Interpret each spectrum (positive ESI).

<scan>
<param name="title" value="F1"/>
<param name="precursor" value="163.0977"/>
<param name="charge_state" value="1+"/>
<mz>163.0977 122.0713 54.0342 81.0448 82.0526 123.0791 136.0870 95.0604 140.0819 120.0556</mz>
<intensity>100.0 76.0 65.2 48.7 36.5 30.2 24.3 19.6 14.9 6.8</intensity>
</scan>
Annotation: The ion is C8H11N4+. Estimated probability 1.00. Observed at 4.0 min.
Peaks: m/z 54.0342 C3H4N+; m/z 81.0448 C4H5N2+; m/z 95.0604 C5H7N2+; m/z 120.0556 C6H6N3+; m/z 122.0713 C6H8N3+; m/z 123.0791 C6H9N3+•; m/z 136.0870 C7H10N3+; m/z 163.0977 C8H11N4+ (precursor)

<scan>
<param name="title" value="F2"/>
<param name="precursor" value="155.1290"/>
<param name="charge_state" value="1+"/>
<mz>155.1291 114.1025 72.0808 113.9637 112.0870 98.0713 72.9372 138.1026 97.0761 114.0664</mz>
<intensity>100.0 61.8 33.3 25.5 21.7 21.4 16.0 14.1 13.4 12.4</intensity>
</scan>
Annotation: The ion is C7H15N4+. Estimated probability 0.98. Observed at 4.0 min.
Peaks: m/z 72.0808 C4H10N+; m/z 97.0761 C5H9N2+; m/z 98.0713 C4H8N3+; m/z 112.0870 C5H10N3+; m/z 114.1025 C5H12N3+; m/z 138.1026 C7H12N3+; m/z 155.1291 C7H15N4+ (precursor)

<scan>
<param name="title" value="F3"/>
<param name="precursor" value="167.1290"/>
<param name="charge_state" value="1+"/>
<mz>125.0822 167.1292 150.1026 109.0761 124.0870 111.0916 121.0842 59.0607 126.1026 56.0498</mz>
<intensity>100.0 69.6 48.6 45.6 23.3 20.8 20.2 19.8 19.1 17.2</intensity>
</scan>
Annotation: The ion is C8H15N4+. Estimated probability 1.00. Observed at 4.0 min.
Peaks: m/z 56.0498 C3H6N+; m/z 59.0607 C2H7N2+; m/z 109.0761 C6H9N2+; m/z 111.0916 C6H11N2+; m/z 124.0870 C6H10N3+; m/z 125.0822 C5H9N4+; m/z 126.1026 C6H12N3+; m/z 150.1026 C8H12N3+; m/z 167.1292 C8H15N4+ (precursor)

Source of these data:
Sample origin: Mus musculus
MS platform: Q Exactive
Preparation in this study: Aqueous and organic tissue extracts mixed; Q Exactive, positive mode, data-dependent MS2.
Material: oesophagus tissue
Extract: aqueous and organic extracts mixed
Method: Q Exactive, positive mode, ddMS2
Dataset: Mice GIMap Oesophagus Positive
Accession: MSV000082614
